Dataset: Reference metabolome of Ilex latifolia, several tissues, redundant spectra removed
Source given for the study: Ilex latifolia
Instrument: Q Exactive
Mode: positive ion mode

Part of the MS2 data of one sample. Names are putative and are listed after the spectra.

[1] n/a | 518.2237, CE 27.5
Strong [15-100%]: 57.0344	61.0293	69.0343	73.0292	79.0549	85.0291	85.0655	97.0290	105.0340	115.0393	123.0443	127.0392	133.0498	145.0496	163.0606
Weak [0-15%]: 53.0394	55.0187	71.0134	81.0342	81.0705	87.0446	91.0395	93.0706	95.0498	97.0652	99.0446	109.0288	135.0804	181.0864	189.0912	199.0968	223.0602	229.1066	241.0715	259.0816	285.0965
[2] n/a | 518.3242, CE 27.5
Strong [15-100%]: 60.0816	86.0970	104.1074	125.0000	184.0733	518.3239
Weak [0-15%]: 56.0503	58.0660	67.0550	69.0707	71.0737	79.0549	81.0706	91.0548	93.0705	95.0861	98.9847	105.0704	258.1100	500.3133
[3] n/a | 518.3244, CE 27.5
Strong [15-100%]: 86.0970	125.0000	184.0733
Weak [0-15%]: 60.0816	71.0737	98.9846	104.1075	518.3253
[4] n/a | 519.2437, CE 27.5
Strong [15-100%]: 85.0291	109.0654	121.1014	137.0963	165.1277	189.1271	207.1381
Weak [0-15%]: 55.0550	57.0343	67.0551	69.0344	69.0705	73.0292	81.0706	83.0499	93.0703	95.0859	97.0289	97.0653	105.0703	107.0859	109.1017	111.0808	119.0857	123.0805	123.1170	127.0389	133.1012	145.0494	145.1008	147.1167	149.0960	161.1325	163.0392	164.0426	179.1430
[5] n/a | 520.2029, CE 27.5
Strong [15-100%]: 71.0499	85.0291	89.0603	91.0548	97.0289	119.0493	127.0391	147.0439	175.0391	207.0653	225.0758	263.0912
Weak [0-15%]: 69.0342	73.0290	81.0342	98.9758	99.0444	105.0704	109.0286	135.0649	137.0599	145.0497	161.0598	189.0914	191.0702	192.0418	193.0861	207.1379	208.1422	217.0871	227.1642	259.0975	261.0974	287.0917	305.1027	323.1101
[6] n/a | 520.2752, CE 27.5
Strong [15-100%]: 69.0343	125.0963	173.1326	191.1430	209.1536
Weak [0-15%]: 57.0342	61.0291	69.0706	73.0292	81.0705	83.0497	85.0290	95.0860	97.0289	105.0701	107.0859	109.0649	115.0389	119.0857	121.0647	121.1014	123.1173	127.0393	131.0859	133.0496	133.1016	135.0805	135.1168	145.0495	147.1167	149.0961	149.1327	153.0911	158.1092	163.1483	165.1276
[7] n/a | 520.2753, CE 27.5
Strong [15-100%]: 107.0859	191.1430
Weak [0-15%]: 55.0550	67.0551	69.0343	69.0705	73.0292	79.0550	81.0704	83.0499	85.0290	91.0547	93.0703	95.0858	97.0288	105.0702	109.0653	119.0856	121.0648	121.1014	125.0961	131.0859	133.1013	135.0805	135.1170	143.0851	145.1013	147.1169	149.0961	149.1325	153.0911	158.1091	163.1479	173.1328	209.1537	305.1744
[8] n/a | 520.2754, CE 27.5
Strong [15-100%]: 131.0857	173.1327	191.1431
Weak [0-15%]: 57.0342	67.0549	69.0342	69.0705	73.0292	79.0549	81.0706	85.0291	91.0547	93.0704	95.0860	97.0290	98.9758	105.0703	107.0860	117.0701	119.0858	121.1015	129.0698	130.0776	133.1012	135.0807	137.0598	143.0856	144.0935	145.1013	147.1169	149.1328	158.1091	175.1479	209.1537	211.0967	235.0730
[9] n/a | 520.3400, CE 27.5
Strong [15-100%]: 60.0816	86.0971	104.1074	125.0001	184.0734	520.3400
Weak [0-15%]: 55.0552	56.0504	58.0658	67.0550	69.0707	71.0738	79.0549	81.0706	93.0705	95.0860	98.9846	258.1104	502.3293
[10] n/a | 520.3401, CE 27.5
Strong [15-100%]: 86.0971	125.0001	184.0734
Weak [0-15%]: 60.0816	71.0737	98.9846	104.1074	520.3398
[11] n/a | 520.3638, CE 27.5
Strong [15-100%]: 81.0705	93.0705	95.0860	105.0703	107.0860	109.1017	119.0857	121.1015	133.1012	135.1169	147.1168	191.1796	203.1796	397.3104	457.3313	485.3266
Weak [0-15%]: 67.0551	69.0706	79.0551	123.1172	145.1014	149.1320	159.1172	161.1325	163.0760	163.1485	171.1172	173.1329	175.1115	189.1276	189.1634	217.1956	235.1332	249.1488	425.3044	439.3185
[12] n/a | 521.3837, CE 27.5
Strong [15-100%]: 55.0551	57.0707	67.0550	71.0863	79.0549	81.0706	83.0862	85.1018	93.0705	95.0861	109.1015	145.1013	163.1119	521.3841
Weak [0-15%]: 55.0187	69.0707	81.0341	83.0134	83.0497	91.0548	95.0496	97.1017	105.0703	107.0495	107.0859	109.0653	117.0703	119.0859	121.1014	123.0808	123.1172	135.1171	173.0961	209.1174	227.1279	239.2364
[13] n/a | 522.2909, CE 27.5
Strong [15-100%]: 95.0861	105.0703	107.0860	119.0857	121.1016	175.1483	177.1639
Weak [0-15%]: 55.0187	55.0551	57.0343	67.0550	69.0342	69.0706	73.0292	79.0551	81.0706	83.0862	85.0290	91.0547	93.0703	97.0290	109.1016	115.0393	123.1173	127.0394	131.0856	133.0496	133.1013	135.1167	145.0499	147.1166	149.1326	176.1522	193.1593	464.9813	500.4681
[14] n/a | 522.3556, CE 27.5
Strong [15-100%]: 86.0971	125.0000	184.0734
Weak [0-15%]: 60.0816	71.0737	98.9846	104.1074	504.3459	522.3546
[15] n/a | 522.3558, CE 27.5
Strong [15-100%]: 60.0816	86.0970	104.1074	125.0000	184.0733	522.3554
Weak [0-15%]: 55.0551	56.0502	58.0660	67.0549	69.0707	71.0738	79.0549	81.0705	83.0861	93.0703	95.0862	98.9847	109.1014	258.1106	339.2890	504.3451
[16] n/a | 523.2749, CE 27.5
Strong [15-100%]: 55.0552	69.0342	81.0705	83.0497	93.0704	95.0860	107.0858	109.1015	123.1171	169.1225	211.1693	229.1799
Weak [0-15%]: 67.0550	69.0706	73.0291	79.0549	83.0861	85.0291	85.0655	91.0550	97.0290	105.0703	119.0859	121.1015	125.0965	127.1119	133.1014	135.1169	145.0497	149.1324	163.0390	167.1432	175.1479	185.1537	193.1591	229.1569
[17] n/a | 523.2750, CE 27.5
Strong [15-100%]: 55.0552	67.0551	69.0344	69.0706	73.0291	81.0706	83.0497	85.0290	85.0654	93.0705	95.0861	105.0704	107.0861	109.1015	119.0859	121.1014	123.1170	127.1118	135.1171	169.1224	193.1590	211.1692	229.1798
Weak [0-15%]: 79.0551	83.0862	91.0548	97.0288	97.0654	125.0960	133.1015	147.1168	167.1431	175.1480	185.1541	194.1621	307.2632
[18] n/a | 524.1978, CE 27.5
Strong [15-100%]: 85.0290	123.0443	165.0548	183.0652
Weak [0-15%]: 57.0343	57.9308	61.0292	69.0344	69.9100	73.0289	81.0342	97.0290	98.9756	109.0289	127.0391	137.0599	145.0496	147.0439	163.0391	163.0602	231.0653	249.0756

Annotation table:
1 (518.2237): Ion C23H36NO12+, likely [M+NH4]+ of C23H32O12; structure open.
Peaks:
  m/z 53.0394 C4H5+
  m/z 55.0187 C3H3O+
  m/z 57.0344 C3H5O+
  m/z 61.0293 C2H5O2+
  m/z 69.0343 C4H5O+
  m/z 71.0134 C3H3O2+
  m/z 73.0292 C3H5O2+
  m/z 79.0549 C6H7+
  m/z 81.0342 C5H5O+
  m/z 81.0705 C6H9+
  m/z 85.0291 C4H5O2+
  m/z 85.0655 C5H9O+
  m/z 87.0446 C4H7O2+
  m/z 91.0395 C3H7O3+
  m/z 95.0498 C6H7O+
  m/z 97.0290 C5H5O2+
  m/z 99.0446 C5H7O2+
  m/z 105.0340 C7H5O+
  m/z 109.0288 C6H5O2+
  m/z 115.0393 C5H7O3+
  m/z 123.0443 C7H7O2+
  m/z 127.0392 C6H7O3+
  m/z 133.0498 C5H9O4+
  m/z 145.0496 C6H9O4+
  m/z 163.0606 C6H11O5+
  m/z 189.0912 C12H13O2+
  m/z 199.0968 C10H15O4+
  m/z 223.0602 C11H11O5+
  m/z 229.1066 C11H17O5+
  m/z 241.0715 C11H13O6+
  m/z 259.0816 C11H15O7+
  m/z 285.0965 C13H17O7+
2 (518.3242): Lipid: LPC 18:3 (C26H48NO7P, [M+H]+).
Peaks:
  m/z 60.0816 C3H10N+
  m/z 86.0970 C5H12N+
  m/z 98.9847 H4O4P+
  m/z 104.1074 C5H14NO+
  m/z 125.0000 C2H6O4P+
  m/z 184.0733 C5H15NO4P+
  m/z 500.3133 C26H47NO6P+ loss of H2O
  m/z 518.3239 precursor
3 (518.3244): LPC 18:3, C26H48NO7P, [M+H]+; lysophosphatidylcholine by its class-specific fragments.
Peaks:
  m/z 60.0816 C3H10N+
  m/z 86.0970 C5H12N+
  m/z 125.0000 C2H6O4P+
  m/z 184.0733 C5H15NO4P+
  m/z 518.3253 precursor
4 (519.2437): The ion is C24H39O12+.
Peaks:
  m/z 55.0550 C4H7+
  m/z 57.0343 C3H5O+
  m/z 67.0551 C5H7+
  m/z 69.0344 C4H5O+
  m/z 69.0705 C5H9+
  m/z 73.0292 C3H5O2+
  m/z 81.0706 C6H9+
  m/z 83.0499 C5H7O+
  m/z 85.0291 C4H5O2+
  m/z 93.0703 C7H9+
  m/z 95.0859 C7H11+
  m/z 97.0289 C5H5O2+
  m/z 97.0653 C6H9O+
  m/z 105.0703 C8H9+
  m/z 107.0859 C8H11+
  m/z 109.0654 C7H9O+
  m/z 109.1017 C8H13+
  m/z 111.0808 C7H11O+
  m/z 119.0857 C9H11+
  m/z 121.1014 C9H13+
  m/z 123.0805 C8H11O+
  m/z 123.1170 C9H15+
  m/z 127.0389 C6H7O3+
  m/z 133.1012 C10H13+
  m/z 137.0963 C9H13O+
  m/z 145.0494 C6H9O4+
  m/z 145.1008 C11H13+
  m/z 147.1167 C11H15+
  m/z 149.0960 C10H13O+
  m/z 161.1325 C12H17+
  m/z 163.0392 C9H7O3+
  m/z 165.1277 C11H17O+
  m/z 179.1430 C12H19O+
  m/z 189.1271 C13H17O+
  m/z 207.1381 C13H19O2+
5 (520.2029): Ion C22H34NO13+, likely [M+NH4]+ of C22H30O13; structure open.
Peaks:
  m/z 69.0342 C4H5O+
  m/z 71.0499 C4H7O+
  m/z 73.0290 C3H5O2+
  m/z 81.0342 C5H5O+
  m/z 85.0291 C4H5O2+
  m/z 89.0603 C4H9O2+
  m/z 91.0548 C7H7+
  m/z 97.0289 C5H5O2+
  m/z 99.0444 C5H7O2+
  m/z 105.0704 C8H9+
  m/z 109.0286 C6H5O2+
  m/z 119.0493 C8H7O+
  m/z 127.0391 C6H7O3+
  m/z 135.0649 C5H11O4+
  m/z 137.0599 C8H9O2+
  m/z 145.0497 C6H9O4+
  m/z 147.0439 C9H7O2+
  m/z 161.0598 C10H9O2+
  m/z 175.0391 C10H7O3+
  m/z 189.0914 C12H13O2+
  m/z 191.0702 C11H11O3+
  m/z 193.0861 C11H13O3+
  m/z 207.0653 C11H11O4+
  m/z 207.1379 C13H19O2+
  m/z 217.0871 C13H13O3+
  m/z 225.0758 C11H13O5+
  m/z 227.1642 C13H23O3+
  m/z 259.0975 C15H15O4+
  m/z 261.0974 C11H17O7+
  m/z 263.0912 C14H15O5+
6 (520.2752): Ion C24H42NO11+, likely [M+NH4]+ of C24H38O11; structure open.
Peaks:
  m/z 69.0343 C4H5O+
  m/z 73.0292 C3H5O2+
  m/z 85.0290 C4H5O2+
  m/z 95.0860 C7H11+
  m/z 97.0289 C5H5O2+
  m/z 107.0859 C8H11+
  m/z 121.1014 C9H13+
  m/z 123.1173 C9H15+
  m/z 125.0963 C8H13O+
  m/z 135.0805 C9H11O+
  m/z 149.0961 C10H13O+
  m/z 153.0911 C9H13O2+
  m/z 173.1326 C13H17+
  m/z 191.1430 C13H19O+
  m/z 209.1536 C13H21O2+
Candidates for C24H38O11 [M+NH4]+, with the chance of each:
  CC1=C(C=CC(C)OC2OC(COC3OCC(O)C(O)C3O)C(O)C(O)C2O)C(C)(C)CC(=O)C1, p=0.09
  CC(=O)C=CC1=C(C)CC(OC2OC(COC3OCC(O)(CO)C3O)C(O)C(O)C2O)CC1(C)C, p=0.03
  something else, p=0.88
7 (520.2753): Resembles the [M+NH4]+ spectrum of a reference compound (CC(C=CC1(O)C(C)CC(=O)CC1(C)C)OC1OC(COC2OCC(O)C(O)C2O)C(O)C(O)C1O, m/z 538.2858); the precursor differs by -H2O. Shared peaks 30, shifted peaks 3. That gives C24H42NO11+. The scaffold is a hypothesis.
Peaks:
  m/z 55.0550 C4H7+
  m/z 67.0551 C5H7+
  m/z 69.0343 C4H5O+
  m/z 69.0705 C5H9+
  m/z 79.0550 C6H7+
  m/z 83.0499 C5H7O+
  m/z 85.0290 C4H5O2+
  m/z 91.0547 C7H7+
  m/z 93.0703 C7H9+
  m/z 97.0288 C5H5O2+
  m/z 105.0702 C8H9+
  m/z 107.0859 C8H11+
  m/z 109.0653 C7H9O+
  m/z 119.0856 C9H11+
  m/z 121.0648 C8H9O+
  m/z 121.1014 C9H13+
  m/z 125.0961 C8H13O+
  m/z 131.0859 C10H11+
  m/z 133.1013 C10H13+
  m/z 135.0805 C9H11O+
  m/z 135.1170 C10H15+
  m/z 143.0851 C11H11+
  m/z 147.1169 C11H15+
  m/z 149.0961 C10H13O+
  m/z 149.1325 C11H17+
  m/z 153.0911 C9H13O2+
  m/z 173.1328 C13H17+
  m/z 191.1430 C13H19O+
  m/z 209.1537 C13H21O2+
8 (520.2754): Ion C24H42NO11+, likely [M+NH4]+ of C24H38O11; structure open.
Peaks:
  m/z 73.0292 C3H5O2+
  m/z 91.0547 C7H7+
  m/z 105.0703 C8H9+
  m/z 107.0860 C8H11+
  m/z 117.0701 C9H9+
  m/z 119.0858 C9H11+
  m/z 121.1015 C9H13+
  m/z 131.0857 C10H11+
  m/z 133.1012 C10H13+
  m/z 135.0807 C9H11O+
  m/z 143.0856 C11H11+
  m/z 145.1013 C11H13+
  m/z 147.1169 C11H15+
  m/z 149.1328 C11H17+
  m/z 158.1091 C12H14+•
  m/z 173.1327 C13H17+
  m/z 175.1479 C13H19+
  m/z 191.1431 C13H19O+
Candidates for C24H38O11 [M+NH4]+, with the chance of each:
  CC(=O)C=CC1=C(C)C(OC2OC(COC3OCC(O)C(O)C3O)C(O)C(O)C2O)CCC1(C)C, p=0.10
  something else, p=0.90
9 (520.3400): Lipid: LPC 18:2 (C26H50NO7P, [M+H]+). Double-bond position and branching are not determined.
Peaks:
  m/z 60.0816 C3H10N+
  m/z 86.0971 C5H12N+
  m/z 98.9846 H4O4P+
  m/z 104.1074 C5H14NO+
  m/z 125.0001 C2H6O4P+
  m/z 184.0734 C5H15NO4P+
  m/z 502.3293 C26H49NO6P+ loss of H2O
  m/z 520.3400 precursor
10 (520.3401): Level 3: LPC 18:2 | C26H50NO7P | [M+H]+.
Peaks:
  m/z 60.0816 C3H10N+
  m/z 86.0971 C5H12N+
  m/z 125.0001 C2H6O4P+
  m/z 184.0734 C5H15NO4P+
  m/z 520.3398 precursor
11 (520.3638): The ion is C30H50NO6+.
Peaks:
  m/z 67.0551 C5H7+
  m/z 69.0706 C5H9+
  m/z 79.0551 C6H7+
  m/z 81.0705 C6H9+
  m/z 93.0705 C7H9+
  m/z 95.0860 C7H11+
  m/z 105.0703 C8H9+
  m/z 107.0860 C8H11+
  m/z 109.1017 C8H13+
  m/z 119.0857 C9H11+
  m/z 121.1015 C9H13+
  m/z 123.1172 C9H15+
  m/z 133.1012 C10H13+
  m/z 135.1169 C10H15+
  m/z 145.1014 C11H13+
  m/z 147.1168 C11H15+
  m/z 149.1320 C11H17+
  m/z 159.1172 C12H15+
  m/z 161.1325 C12H17+
  m/z 163.0760 C10H11O2+
  m/z 163.1485 C12H19+
  m/z 171.1172 C13H15+
  m/z 173.1329 C13H17+
  m/z 175.1115 C12H15O+
  m/z 189.1276 C13H17O+
  m/z 189.1634 C14H21+
  m/z 191.1796 C14H23+
  m/z 203.1796 C15H23+
  m/z 217.1956 C16H25+
  m/z 235.1332 C14H19O3+
  m/z 249.1488 C15H21O3+
  m/z 397.3104 C27H41O2+
  m/z 457.3313 C29H45O4+ loss of CH5NO2
  m/z 485.3266 C30H45O5+ loss of H2O + NH3
12 (521.3837): The ion is C31H53O6+.
Peaks:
  m/z 55.0187 C3H3O+
  m/z 55.0551 C4H7+
  m/z 57.0707 C4H9+
  m/z 67.0550 C5H7+
  m/z 69.0707 C5H9+
  m/z 71.0863 C5H11+
  m/z 79.0549 C6H7+
  m/z 81.0341 C5H5O+
  m/z 81.0706 C6H9+
  m/z 83.0134 C4H3O2+
  m/z 83.0497 C5H7O+
  m/z 83.0862 C6H11+
  m/z 85.1018 C6H13+
  m/z 91.0548 C7H7+
  m/z 93.0705 C7H9+
  m/z 95.0496 C6H7O+
  m/z 95.0861 C7H11+
  m/z 97.1017 C7H13+
  m/z 105.0703 C8H9+
  m/z 107.0495 C7H7O+
  m/z 107.0859 C8H11+
  m/z 109.0653 C7H9O+
  m/z 109.1015 C8H13+
  m/z 117.0703 C9H9+
  m/z 119.0859 C9H11+
  m/z 121.1014 C9H13+
  m/z 123.0808 C8H11O+
  m/z 123.1172 C9H15+
  m/z 135.1171 C10H15+
  m/z 145.1013 C11H13+
  m/z 163.1119 C11H15O+
  m/z 173.0961 C12H13O+
  m/z 209.1174 C12H17O3+
  m/z 227.1279 C12H19O4+
  m/z 521.3841 precursor
13 (522.2909): Ion C24H44NO11+, likely [M+NH4]+ of C24H40O11; structure open.
Peaks:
  m/z 55.0551 C4H7+
  m/z 67.0550 C5H7+
  m/z 69.0342 C4H5O+
  m/z 69.0706 C5H9+
  m/z 73.0292 C3H5O2+
  m/z 79.0551 C6H7+
  m/z 81.0706 C6H9+
  m/z 83.0862 C6H11+
  m/z 85.0290 C4H5O2+
  m/z 91.0547 C7H7+
  m/z 93.0703 C7H9+
  m/z 95.0861 C7H11+
  m/z 97.0290 C5H5O2+
  m/z 105.0703 C8H9+
  m/z 107.0860 C8H11+
  m/z 109.1016 C8H13+
  m/z 119.0857 C9H11+
  m/z 121.1016 C9H13+
  m/z 127.0394 C6H7O3+
  m/z 133.0496 C5H9O4+
  m/z 133.1013 C10H13+
  m/z 135.1167 C10H15+
  m/z 145.0499 C6H9O4+
  m/z 147.1166 C11H15+
  m/z 149.1326 C11H17+
  m/z 175.1483 C13H19+
  m/z 177.1639 C13H21+
  m/z 193.1593 C13H21O+
14 (522.3556): LPC 18:1, C26H52NO7P, [M+H]+; lysophosphatidylcholine by its class-specific fragments. Double-bond position and branching are not determined.
Peaks:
  m/z 60.0816 C3H10N+
  m/z 86.0971 C5H12N+
  m/z 125.0000 C2H6O4P+
  m/z 184.0734 C5H15NO4P+
  m/z 522.3546 precursor
15 (522.3558): Fragments are those of a lysophosphatidylcholine. Mass fits LPC 18:1, C26H52NO7P, as [M+H]+.
Peaks:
  m/z 60.0816 C3H10N+
  m/z 86.0970 C5H12N+
  m/z 98.9847 H4O4P+
  m/z 104.1074 C5H14NO+
  m/z 125.0000 C2H6O4P+
  m/z 184.0733 C5H15NO4P+
  m/z 504.3451 C26H51NO6P+ loss of H2O
  m/z 522.3554 precursor
16 (523.2749): The ion is C24H43O12+.
Peaks:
  m/z 55.0552 C4H7+
  m/z 67.0550 C5H7+
  m/z 69.0342 C4H5O+
  m/z 69.0706 C5H9+
  m/z 73.0291 C3H5O2+
  m/z 79.0549 C6H7+
  m/z 81.0705 C6H9+
  m/z 83.0497 C5H7O+
  m/z 83.0861 C6H11+
  m/z 85.0291 C4H5O2+
  m/z 85.0655 C5H9O+
  m/z 91.0550 C7H7+
  m/z 93.0704 C7H9+
  m/z 95.0860 C7H11+
  m/z 97.0290 C5H5O2+
  m/z 105.0703 C8H9+
  m/z 107.0858 C8H11+
  m/z 109.1015 C8H13+
  m/z 119.0859 C9H11+
  m/z 121.1015 C9H13+
  m/z 123.1171 C9H15+
  m/z 125.0965 C8H13O+
  m/z 127.1119 C8H15O+
  m/z 133.1014 C10H13+
  m/z 135.1169 C10H15+
  m/z 145.0497 C6H9O4+
  m/z 149.1324 C11H17+
  m/z 163.0390 C9H7O3+
  m/z 167.1432 C11H19O+
  m/z 169.1225 C10H17O2+
  m/z 175.1479 C13H19+
  m/z 185.1537 C11H21O2+
  m/z 193.1591 C13H21O+
  m/z 211.1693 C13H23O2+
  m/z 229.1799 C13H25O3+
17 (523.2750): The ion is C24H43O12+.
Peaks:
  m/z 55.0552 C4H7+
  m/z 67.0551 C5H7+
  m/z 69.0344 C4H5O+
  m/z 69.0706 C5H9+
  m/z 73.0291 C3H5O2+
  m/z 79.0551 C6H7+
  m/z 81.0706 C6H9+
  m/z 83.0497 C5H7O+
  m/z 83.0862 C6H11+
  m/z 85.0290 C4H5O2+
  m/z 85.0654 C5H9O+
  m/z 91.0548 C7H7+
  m/z 93.0705 C7H9+
  m/z 95.0861 C7H11+
  m/z 97.0288 C5H5O2+
  m/z 97.0654 C6H9O+
  m/z 105.0704 C8H9+
  m/z 107.0861 C8H11+
  m/z 109.1015 C8H13+
  m/z 119.0859 C9H11+
  m/z 121.1014 C9H13+
  m/z 123.1170 C9H15+
  m/z 125.0960 C8H13O+
  m/z 127.1118 C8H15O+
  m/z 133.1015 C10H13+
  m/z 135.1171 C10H15+
  m/z 147.1168 C11H15+
  m/z 167.1431 C11H19O+
  m/z 169.1224 C10H17O2+
  m/z 175.1480 C13H19+
  m/z 185.1541 C11H21O2+
  m/z 193.1590 C13H21O+
  m/z 211.1692 C13H23O2+
  m/z 229.1798 C13H25O3+
  m/z 307.2632 C20H35O2+
18 (524.1978): Ion C21H34NO14+, likely [M+NH4]+ of C21H30O14; structure open.
Peaks:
  m/z 69.0344 C4H5O+
  m/z 85.0290 C4H5O2+
  m/z 97.0290 C5H5O2+
  m/z 123.0443 C7H7O2+
  m/z 127.0391 C6H7O3+
  m/z 137.0599 C8H9O2+
  m/z 145.0496 C6H9O4+
  m/z 165.0548 C9H9O3+
  m/z 183.0652 C9H11O4+
Candidates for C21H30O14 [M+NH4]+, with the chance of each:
  Perseitol Heptaacetate, CC(=O)OCC(OC(C)=O)C(OC(C)=O)C(OC(C)=O)C(OC(C)=O)C(COC(C)=O)OC(C)=O, p=0.14
  something else, p=0.86
